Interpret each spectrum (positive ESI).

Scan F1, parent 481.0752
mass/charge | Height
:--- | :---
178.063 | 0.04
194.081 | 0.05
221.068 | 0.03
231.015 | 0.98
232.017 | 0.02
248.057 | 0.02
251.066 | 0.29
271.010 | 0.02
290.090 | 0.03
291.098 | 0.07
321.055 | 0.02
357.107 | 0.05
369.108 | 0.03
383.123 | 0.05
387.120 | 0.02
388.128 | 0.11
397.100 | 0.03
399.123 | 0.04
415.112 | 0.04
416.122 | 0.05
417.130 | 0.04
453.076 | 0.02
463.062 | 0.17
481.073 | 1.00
Assigned ions: 463.062 C20H19N2O7S2+, 383.123 C20H19N2O6+. Ion C20H21N2O8S2+, likely [M+H]+ of C20H20N2O8S2; structure open. (p = 0.90). Elutes at 5.0 min.
Candidates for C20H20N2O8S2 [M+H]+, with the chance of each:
  Gliovirin, COc1ccc(C2SSC34CC56OC5C=CC(O)C6ON3C(=O)C2NC4=O)c(O)c1OC (0.32)
  COc1ccc(C=C2NC(=O)C34CC5(O)C(O)C=CC(SS3)C5ON4C2=O)c(O)c1OC (0.08)
  COc1cc(C2SSC34CC56OC5C=CC(O)C6ON3C(=O)C2N=C4O)cc(O)c1OC (0.06)
  something else (0.54)

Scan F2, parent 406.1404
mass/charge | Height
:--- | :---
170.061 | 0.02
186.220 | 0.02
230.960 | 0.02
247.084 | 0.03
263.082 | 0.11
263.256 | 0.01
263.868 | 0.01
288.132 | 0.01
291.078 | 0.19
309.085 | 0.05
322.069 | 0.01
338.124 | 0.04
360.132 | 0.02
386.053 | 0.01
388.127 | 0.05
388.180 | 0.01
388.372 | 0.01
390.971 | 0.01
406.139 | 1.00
Peaks explained: 388.127 C20H17F3N3O2+, 309.085 C15H12F3N2O2+, 247.084 C16H11N2O+. Formula C20H18F3N3O3 ([M+H]+), rings plus double bonds: 12. No structure assigned. Elutes at 4.9 min.

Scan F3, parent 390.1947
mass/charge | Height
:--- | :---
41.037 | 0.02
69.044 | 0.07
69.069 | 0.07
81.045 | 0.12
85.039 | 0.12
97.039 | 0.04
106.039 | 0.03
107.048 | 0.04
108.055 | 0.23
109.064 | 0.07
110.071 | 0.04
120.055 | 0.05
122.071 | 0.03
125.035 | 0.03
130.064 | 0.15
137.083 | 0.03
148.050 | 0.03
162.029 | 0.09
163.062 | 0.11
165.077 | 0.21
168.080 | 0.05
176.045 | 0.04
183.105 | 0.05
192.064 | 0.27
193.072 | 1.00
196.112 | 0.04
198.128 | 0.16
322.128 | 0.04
Fragments: 193.072 C8H9N4O2+, 108.055 C5H6N3+. Roquefortine C, C22H23N5O2, [M+H]+, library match (level 2). SMILES C=CC(C)(C)C12CC3C(=O)NC(=Cc4c[nH]cn4)C(=O)N3C1Nc1ccccc12 Could also be C=CC(C)(C)C12Cc3c(O)nc(Cc4c[nH]cn4)c(=O)n3C1Nc1ccccc12. Belongs to Indoles and derivatives. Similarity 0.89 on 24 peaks. Elutes at 4.9 min.

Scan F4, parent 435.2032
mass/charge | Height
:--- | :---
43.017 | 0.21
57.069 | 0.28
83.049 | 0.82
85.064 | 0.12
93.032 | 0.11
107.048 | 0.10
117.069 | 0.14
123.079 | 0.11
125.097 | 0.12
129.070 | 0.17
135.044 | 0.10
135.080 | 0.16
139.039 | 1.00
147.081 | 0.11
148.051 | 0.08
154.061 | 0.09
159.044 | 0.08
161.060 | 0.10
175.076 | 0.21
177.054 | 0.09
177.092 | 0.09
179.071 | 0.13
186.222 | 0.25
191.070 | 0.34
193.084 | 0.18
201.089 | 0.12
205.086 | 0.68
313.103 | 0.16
Peaks explained: 205.086 C12H13O3+, 191.070 C11H11O3+, 139.039 C7H7O3+, 83.049 C5H7O+. Ion C23H31O8+, likely [M+H]+ of C23H30O8; structure open. (p = 0.95). Elutes at 4.9 min.
Candidates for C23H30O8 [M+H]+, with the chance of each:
  Asteltoxin B, CCC1OC2OC(C3OC3C=CC=Cc3oc(=O)cc(OC)c3C)C(O)C2(C)C1(C)O (0.07)
  CCC1OC2OC3C(O)C(C=CC=Cc4oc(=O)cc(OC)c4C)OC3C2(C)C1(C)O (0.07)
  Aurovertin F, COc1cc(=O)oc(C=CC=CC=CC2OC3(C)C(C(C)O)OC(C)(C2O)C3O)c1C (0.04)
  CCC1OC2(C)C(O)C(C3OC3C=CC=Cc3oc(=O)cc(OC)c3C)OC1(C)C2O (in silico) (0.03)
  something else (0.79)

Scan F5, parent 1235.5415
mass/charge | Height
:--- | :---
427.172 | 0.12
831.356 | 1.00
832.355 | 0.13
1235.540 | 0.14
Unknown. Elutes at 5.1 min.

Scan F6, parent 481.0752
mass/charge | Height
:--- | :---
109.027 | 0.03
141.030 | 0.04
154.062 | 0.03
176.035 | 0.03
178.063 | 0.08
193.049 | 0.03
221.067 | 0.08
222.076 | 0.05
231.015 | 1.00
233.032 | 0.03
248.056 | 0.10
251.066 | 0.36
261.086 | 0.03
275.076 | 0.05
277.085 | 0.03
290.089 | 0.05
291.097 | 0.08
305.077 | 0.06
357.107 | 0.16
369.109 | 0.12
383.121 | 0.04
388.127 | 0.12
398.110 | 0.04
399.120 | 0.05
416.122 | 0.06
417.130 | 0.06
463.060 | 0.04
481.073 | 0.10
Ion C20H21N2O8S2+, likely [M+H]+ of C20H20N2O8S2; structure open. (p = 0.90). Elutes at 5.0 min.
Candidates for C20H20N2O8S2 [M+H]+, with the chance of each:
  Gliovirin, COc1ccc(C2SSC34CC56OC5C=CC(O)C6ON3C(=O)C2NC4=O)c(O)c1OC (0.32)
  COc1ccc(C=C2NC(=O)C34CC5(O)C(O)C=CC(SS3)C5ON4C2=O)c(O)c1OC (0.08)
  COc1cc(C2SSC34CC56OC5C=CC(O)C6ON3C(=O)C2N=C4O)cc(O)c1OC (0.06)
  something else (0.54)

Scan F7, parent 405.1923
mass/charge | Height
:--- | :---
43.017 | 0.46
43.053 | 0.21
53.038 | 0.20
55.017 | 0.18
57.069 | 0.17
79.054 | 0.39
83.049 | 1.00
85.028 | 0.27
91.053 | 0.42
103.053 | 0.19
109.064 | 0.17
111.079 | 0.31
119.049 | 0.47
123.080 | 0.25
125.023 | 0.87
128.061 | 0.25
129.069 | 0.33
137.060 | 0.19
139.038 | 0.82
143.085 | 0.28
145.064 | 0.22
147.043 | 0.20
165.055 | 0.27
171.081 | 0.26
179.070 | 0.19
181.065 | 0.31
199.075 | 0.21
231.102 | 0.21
Assigned ions: 139.038 C7H7O3+, 119.049 C8H7O+, 83.049 C5H7O+, 43.017 C2H3O+. [M+H]+ of C22H28O7. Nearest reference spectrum Asteltoxin C, COc1cc(=O)oc(C=CC=CC=CC2OC3OC(C)C(C)(O)C3(C)C2O)c1C; the fit is partial, so an isomer is as likely. Compound class: Organoheterocyclic compounds / Furofurans. Elutes at 5.1 min.

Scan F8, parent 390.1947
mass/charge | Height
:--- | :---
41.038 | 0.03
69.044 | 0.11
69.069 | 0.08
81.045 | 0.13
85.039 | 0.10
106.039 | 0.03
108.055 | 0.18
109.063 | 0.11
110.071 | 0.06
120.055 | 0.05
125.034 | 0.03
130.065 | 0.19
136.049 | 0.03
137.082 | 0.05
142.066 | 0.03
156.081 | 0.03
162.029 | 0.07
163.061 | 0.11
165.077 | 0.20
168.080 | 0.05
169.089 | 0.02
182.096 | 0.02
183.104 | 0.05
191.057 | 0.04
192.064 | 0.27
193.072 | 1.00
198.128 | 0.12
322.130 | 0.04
Assigned ions: 193.072 C8H9N4O2+, 165.077 C7H9N4O+, 130.065 C9H8N+. Level 2: Roquefortine C | C22H23N5O2 | [M+H]+ | C=CC(C)(C)C12CC3C(=O)NC(=Cc4c[nH]cn4)C(=O)N3C1Nc1ccccc12 Ambiguous: C=CC(C)(C)C12Cc3c(O)nc(Cc4c[nH]cn4)c(=O)n3C1Nc1ccccc12 fits too. (Indoles and derivatives). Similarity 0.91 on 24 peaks. Elutes at 4.9 min.

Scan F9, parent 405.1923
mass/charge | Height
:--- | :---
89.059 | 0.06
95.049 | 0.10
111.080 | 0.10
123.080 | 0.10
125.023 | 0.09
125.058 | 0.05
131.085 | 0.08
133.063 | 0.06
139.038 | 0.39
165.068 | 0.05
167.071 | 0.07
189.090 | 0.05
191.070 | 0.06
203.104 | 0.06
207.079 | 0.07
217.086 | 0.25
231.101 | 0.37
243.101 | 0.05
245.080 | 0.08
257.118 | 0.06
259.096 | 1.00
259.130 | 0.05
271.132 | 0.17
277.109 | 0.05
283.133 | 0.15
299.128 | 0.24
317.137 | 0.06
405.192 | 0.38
Peaks explained: 259.096 C15H15O4+, 139.038 C7H7O3+. The ion is C22H29O7+. Likely class: Furofurans. (p = 1.00). Elutes at 5.2 min.

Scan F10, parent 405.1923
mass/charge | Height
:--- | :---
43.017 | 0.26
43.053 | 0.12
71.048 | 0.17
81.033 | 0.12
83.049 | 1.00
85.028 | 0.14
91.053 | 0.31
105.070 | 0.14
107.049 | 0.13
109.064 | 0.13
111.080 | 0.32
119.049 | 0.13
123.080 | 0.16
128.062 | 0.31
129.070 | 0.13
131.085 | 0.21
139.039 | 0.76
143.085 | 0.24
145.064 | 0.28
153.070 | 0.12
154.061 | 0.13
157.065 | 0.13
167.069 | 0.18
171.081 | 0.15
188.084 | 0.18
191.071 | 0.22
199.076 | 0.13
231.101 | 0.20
Peaks explained: 139.039 C7H7O3+, 111.080 C7H11O+, 91.053 C7H7+, 83.049 C5H7O+. [M+H]+ of C22H28O7. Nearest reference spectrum Asteltoxin C, COc1cc(=O)oc(C=CC=CC=CC2OC3OC(C)C(C)(O)C3(C)C2O)c1C; the fit is partial, so an isomer is as likely. Class: Furofurans. Elutes at 5.0 min.

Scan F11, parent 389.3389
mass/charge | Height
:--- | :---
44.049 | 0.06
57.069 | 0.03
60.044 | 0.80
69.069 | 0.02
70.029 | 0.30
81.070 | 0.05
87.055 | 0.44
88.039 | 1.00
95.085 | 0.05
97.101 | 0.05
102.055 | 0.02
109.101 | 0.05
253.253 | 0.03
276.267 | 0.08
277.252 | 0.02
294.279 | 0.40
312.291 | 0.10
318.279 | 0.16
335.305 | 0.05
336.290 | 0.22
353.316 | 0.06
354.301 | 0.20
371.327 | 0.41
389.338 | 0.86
Peaks explained: 88.039 C3H6NO2+, 60.044 C2H6NO+. The ion is C21H45N2O4+. (p = 0.92). Elutes at 5.2 min.

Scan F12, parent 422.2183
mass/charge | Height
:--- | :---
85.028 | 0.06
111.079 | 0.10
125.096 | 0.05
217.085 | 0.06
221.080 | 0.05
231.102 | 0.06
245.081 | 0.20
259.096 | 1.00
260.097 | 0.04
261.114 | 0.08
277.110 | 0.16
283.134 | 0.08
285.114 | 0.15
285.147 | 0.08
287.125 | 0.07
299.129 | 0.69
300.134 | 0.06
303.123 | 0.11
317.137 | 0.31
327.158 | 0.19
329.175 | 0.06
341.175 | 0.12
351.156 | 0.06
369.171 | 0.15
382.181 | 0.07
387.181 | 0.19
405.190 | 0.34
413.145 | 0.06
Fragments: 405.190 C22H29O7+, 317.137 C18H21O5+, 259.096 C15H15O4+. Ion C22H32NO7+, likely [M+NH4]+ of C22H28O7; structure open. (p = 0.96). Elutes at 5.0 min.
Candidates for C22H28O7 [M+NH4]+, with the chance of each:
  Asteltoxin C, COc1cc(=O)oc(C=CC=CC=CC2OC3OC(C)C(C)(O)C3(C)C2O)c1C (0.15)
  CCCc1cc(=O)oc2c3c(c4c(c12)OC(C)(C)C(O)C4O)OC(C)C(C)C3O (0.05)
  something else (0.80)

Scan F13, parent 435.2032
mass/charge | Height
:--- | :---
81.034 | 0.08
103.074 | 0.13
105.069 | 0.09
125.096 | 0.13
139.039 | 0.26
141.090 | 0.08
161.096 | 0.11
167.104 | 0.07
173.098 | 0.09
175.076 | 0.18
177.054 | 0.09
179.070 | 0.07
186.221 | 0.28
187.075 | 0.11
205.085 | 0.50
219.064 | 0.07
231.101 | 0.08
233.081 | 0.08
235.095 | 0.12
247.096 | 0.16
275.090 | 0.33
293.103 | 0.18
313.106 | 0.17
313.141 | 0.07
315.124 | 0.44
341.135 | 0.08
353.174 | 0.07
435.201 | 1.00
Fragments: 275.090 C15H15O5+, 205.085 C12H13O3+, 139.039 C7H7O3+. Ion C23H31O8+, likely [M+H]+ of C23H30O8; structure open. (p = 0.93). Elutes at 5.0 min.
Candidates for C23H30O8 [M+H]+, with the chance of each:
  Asteltoxin B, CCC1OC2OC(C3OC3C=CC=Cc3oc(=O)cc(OC)c3C)C(O)C2(C)C1(C)O (0.18)
  CCC1OC2OC3C(O)C(C=CC=Cc4oc(=O)cc(OC)c4C)OC3C2(C)C1(C)O (0.14)
  CCC1OC2(C)C(O)C(C3OC3C=CC=Cc3oc(=O)cc(OC)c3C)OC1(C)C2O (in silico) (0.03)
  something else (0.65)

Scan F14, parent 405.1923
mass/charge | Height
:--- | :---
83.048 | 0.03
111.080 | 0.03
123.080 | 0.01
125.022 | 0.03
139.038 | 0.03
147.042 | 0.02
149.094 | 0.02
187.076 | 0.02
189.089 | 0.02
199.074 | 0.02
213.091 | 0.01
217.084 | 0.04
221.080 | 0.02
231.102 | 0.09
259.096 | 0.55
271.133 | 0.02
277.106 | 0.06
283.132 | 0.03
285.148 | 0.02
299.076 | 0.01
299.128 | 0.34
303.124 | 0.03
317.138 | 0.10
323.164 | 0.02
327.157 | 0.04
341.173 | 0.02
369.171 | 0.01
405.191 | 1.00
Formula C22H28O7, ion [M+H]+. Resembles Asteltoxin C (COc1cc(=O)oc(C=CC=CC=CC2OC3OC(C)C(C)(O)C3(C)C2O)c1C) but not peak for peak; possibly an isomer. Compound class: Furofurans. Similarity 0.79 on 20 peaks. Elutes at 5.2 min.

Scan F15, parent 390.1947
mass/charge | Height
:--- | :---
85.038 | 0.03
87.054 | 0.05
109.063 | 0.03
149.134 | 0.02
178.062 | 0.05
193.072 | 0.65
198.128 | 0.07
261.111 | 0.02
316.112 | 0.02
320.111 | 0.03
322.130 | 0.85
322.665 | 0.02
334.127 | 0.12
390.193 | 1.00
Assigned ions: 334.127 C18H16N5O2+, 322.130 C17H16N5O2+, 198.128 C14H16N+, 193.072 C8H9N4O2+. Roquefortine C, C22H23N5O2, [M+H]+, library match (level 2). SMILES C=CC(C)(C)C12CC3C(=O)NC(=Cc4c[nH]cn4)C(=O)N3C1Nc1ccccc12. Class: Organoheterocyclic compounds > Indoles and derivatives. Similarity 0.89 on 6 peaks. Elutes at 5.0 min.

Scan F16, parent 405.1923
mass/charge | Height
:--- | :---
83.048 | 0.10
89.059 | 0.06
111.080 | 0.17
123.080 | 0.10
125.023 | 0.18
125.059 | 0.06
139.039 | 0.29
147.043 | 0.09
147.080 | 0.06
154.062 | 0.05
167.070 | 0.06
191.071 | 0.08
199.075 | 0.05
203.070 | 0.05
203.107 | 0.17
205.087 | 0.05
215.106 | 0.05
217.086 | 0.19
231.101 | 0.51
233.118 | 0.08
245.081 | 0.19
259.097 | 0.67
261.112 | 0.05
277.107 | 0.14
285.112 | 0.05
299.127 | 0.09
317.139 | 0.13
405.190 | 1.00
Fragments: 259.097 C15H15O4+, 231.101 C14H15O3+, 139.039 C7H7O3+. The ion is C22H29O7+. Likely class: Furofurans. (p = 1.00). Elutes at 5.1 min.

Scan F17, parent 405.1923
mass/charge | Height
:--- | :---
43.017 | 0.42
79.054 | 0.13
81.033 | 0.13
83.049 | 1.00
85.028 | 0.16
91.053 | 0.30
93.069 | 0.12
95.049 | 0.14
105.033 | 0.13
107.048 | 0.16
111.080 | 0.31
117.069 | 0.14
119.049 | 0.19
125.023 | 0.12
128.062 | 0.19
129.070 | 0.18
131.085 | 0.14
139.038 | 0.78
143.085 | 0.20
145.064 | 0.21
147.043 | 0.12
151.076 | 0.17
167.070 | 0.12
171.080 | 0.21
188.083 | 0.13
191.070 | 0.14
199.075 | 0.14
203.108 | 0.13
Main product ions: 139.038 C7H7O3+, 83.049 C5H7O+, 43.017 C2H3O+. [M+H]+ of Asteltoxin C (C22H28O7); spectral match. COc1cc(=O)oc(C=CC=CC=CC2OC3OC(C)C(C)(O)C3(C)C2O)c1C. (Furofurans) May be an in-source fragment of F12. Elutes at 5.0 min.

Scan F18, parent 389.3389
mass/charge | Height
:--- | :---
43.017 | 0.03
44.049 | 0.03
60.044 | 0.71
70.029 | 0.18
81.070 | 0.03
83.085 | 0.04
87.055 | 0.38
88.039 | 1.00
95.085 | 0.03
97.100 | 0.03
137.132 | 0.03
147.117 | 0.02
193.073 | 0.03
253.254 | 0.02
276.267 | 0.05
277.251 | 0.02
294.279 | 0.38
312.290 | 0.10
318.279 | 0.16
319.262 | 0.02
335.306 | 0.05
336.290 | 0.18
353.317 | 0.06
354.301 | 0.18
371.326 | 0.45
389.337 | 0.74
Assigned ions: 371.326 C21H43N2O3+, 88.039 C3H6NO2+, 87.055 C3H7N2O+, 60.044 C2H6NO+. The ion is C21H45N2O4+. (p = 0.92). Elutes at 5.2 min.

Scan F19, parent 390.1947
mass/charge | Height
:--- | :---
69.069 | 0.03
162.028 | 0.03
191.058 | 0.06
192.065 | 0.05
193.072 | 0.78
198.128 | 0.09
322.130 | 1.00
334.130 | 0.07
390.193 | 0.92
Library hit: Roquefortine C; C22H23N5O2; [M+H]+; CC(C)(C=C)C12CC3C(=O)NC(=Cc4c[nH]cn4)C(=O)N3C1Nc1ccccc12. (Indoles and derivatives). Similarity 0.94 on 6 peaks. Elutes at 4.9 min.

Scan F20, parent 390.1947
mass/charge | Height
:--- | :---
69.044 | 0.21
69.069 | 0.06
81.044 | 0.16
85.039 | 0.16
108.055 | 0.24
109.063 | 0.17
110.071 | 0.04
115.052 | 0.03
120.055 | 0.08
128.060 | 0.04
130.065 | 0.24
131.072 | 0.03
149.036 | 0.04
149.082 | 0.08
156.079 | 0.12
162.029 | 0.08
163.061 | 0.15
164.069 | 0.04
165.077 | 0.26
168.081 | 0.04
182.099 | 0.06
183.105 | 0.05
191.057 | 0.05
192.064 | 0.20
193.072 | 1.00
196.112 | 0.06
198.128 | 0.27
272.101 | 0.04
Assigned ions: 198.128 C14H16N+, 193.072 C8H9N4O2+, 165.077 C7H9N4O+. [M+H]+, C22H23N5O2, C=CC(C)(C)C12CC3C(=O)NC(=Cc4c[nH]cn4)C(=O)N3C1Nc1ccccc12, Roquefortine C [level 2] The isomer C=CC(C)(C)C12Cc3c(O)nc(Cc4c[nH]cn4)c(=O)n3C1Nc1ccccc12 fits about as well. (Organoheterocyclic compounds > Indoles and derivatives). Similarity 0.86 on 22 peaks. Elutes at 4.9 min.

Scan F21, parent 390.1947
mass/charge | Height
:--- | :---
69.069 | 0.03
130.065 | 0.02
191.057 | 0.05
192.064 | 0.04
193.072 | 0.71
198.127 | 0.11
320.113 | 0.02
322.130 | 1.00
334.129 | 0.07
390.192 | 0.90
Fragment formulas: 322.130 C17H16N5O2+, 198.127 C14H16N+, 193.072 C8H9N4O2+. [M+H]+ of Roquefortine C (C22H23N5O2); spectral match. C=CC(C)(C)C12CC3C(=O)NC(=Cc4c[nH]cn4)C(=O)N3C1Nc1ccccc12 Isomers are not excluded. (Indoles and derivatives). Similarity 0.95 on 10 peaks. Elutes at 4.9 min.

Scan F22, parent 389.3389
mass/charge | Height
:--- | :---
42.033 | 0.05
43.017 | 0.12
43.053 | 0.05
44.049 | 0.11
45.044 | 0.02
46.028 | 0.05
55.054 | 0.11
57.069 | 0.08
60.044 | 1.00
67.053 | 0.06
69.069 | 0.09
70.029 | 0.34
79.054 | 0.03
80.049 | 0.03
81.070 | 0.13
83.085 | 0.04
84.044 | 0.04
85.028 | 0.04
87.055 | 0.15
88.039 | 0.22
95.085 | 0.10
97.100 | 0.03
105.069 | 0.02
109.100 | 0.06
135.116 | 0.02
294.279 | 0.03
Peaks explained: 88.039 C3H6NO2+, 70.029 C3H4NO+, 60.044 C2H6NO+. Ion C21H45N2O4+, likely [M+H]+ of C21H44N2O4; structure open. (p = 0.94). Elutes at 5.2 min.

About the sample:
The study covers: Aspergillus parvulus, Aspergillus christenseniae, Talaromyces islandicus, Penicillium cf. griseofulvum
Instrument: 6545 Q-TOF LC/MS
Dataset: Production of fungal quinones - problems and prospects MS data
